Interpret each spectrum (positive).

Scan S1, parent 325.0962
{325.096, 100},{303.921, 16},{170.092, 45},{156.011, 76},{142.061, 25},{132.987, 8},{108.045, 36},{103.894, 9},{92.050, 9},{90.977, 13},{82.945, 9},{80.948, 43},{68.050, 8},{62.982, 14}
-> C13H17N4O4S+; most likely C13H16N4O4S as [M+H]+. No structure assigned. Class: Benzene and substituted derivatives. Estimated probability 0.97. Retention 3.7 min.
Structure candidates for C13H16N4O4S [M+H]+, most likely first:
- CCOc1ncnc(NS(=O)(=O)c2ccc(N)cc2)c1OC 0.11
- CCOc1cc(NS(=O)(=O)c2ccc(N)cc2)nc(OC)n1 (in silico) 0.04
- CCOc1nc(NS(=O)(=O)c2ccc(N)cc2)cc(OC)n1 (in silico) 0.03
- none of these 0.82
Fragment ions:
- 325.096 = precursor
- 170.092 = C7H12N3O2+
- 156.011 = C6H6NO2S+
- 142.061 = C5H8N3O2+
- 108.045 = C6H6NO+
- 92.050 = C6H6N+
- 68.050 = C4H6N+

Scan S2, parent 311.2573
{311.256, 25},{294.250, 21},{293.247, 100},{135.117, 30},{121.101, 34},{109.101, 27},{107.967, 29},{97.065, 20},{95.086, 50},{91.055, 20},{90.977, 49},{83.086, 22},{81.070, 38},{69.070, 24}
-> Composition C19H35O3+; not identified further. Estimated probability 0.98. Retention 6.0 min.
Fragment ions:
- 311.256 = precursor
- 293.247 = C19H33O2+
- 135.117 = C10H15+
- 121.101 = C9H13+
- 109.101 = C8H13+
- 97.065 = C6H9O+
- 95.086 = C7H11+
- 91.055 = C7H7+
- 83.086 = C6H11+
- 81.070 = C6H9+
- 69.070 = C5H9+

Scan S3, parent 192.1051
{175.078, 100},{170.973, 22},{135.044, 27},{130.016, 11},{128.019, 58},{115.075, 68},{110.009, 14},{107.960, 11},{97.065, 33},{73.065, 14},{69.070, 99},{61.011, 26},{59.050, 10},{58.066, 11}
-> Composition C8H18NO2S+; not identified further. Estimated probability 1.00. Retention 2.0 min.
Structure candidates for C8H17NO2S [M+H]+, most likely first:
- 6-(2-aminoethylsulfanyl)hexanoic acid, NCCSCCCCCC(=O)O 0.44
- none of these 0.56
Fragment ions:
- 175.078 = C8H15O2S+
- 115.075 = C6H11O2+
- 97.065 = C6H9O+
- 73.065 = C4H9O+
- 69.070 = C5H9+
- 61.011 = C2H5S+
- 59.050 = C3H7O+
- 58.066 = C3H8N+

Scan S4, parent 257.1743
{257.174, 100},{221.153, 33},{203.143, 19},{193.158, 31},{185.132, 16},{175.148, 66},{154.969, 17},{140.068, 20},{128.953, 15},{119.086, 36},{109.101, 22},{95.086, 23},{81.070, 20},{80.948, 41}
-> Composition C14H25O4+; not identified further. Another ion of the same compound would help confirm this. Estimated probability 0.96. Retention 4.3 min.
Fragment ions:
- 257.174 = precursor
- 221.153 = C14H21O2+
- 203.143 = C14H19O+
- 193.158 = C13H21O+
- 185.132 = C14H17+
- 175.148 = C13H19+
- 119.086 = C9H11+
- 109.101 = C8H13+
- 95.086 = C7H11+
- 81.070 = C6H9+

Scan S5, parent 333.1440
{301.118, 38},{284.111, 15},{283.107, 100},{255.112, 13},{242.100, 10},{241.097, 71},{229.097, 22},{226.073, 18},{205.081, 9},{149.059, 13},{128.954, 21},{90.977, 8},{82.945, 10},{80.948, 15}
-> C17H21N2O5+; most likely C17H20N2O5 as [M+H]+. No structure assigned. Estimated probability 0.95. Retention 3.2 min.
Fragment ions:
- 301.118 = C16H17N2O4+
- 283.107 = C16H15N2O3+
- 255.112 = C15H15N2O2+
- 241.097 = C14H13N2O2+
- 229.097 = C13H13N2O2+
- 226.073 = C13H10N2O2+•
- 149.059 = C9H9O2+

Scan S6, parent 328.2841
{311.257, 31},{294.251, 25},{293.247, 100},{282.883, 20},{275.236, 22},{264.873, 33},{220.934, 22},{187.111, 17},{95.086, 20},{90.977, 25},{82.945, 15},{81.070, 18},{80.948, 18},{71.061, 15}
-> C19H38NO3+; most likely C19H34O3 as [M+NH4]+. No structure assigned. Estimated probability 0.97. Retention 6.0 min.
Fragment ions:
- 311.257 = C19H35O3+
- 293.247 = C19H33O2+
- 275.236 = C19H31O+
- 95.086 = C7H11+
- 81.070 = C6H9+

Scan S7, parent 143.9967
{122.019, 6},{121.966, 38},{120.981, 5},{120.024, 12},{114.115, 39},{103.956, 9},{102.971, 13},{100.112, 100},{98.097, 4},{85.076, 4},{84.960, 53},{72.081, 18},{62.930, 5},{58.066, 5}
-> No confident match or formula. Retention 3.6 min.

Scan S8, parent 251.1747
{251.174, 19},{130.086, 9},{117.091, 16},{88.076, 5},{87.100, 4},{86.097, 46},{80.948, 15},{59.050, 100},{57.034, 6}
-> Composition C14H23N2O2+; not identified further. Estimated probability 1.00. Retention 2.7 min.
Structure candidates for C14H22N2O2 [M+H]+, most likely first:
- Lidocaine-N-Oxide, CC[N+]([O-])(CC)CC(=O)Nc1c(C)cccc1C 0.13
- none of these 0.87
Fragment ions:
- 251.174 = precursor
- 130.086 = C6H12NO2+
- 117.091 = C6H13O2+
- 88.076 = C4H10NO+
- 86.097 = C5H12N+
- 59.050 = C3H7O+
- 57.034 = C3H5O+

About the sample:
Organism or sample type: Homo sapiens
Mass spectrometer: Q Exactive
Material: blood plasma
Title: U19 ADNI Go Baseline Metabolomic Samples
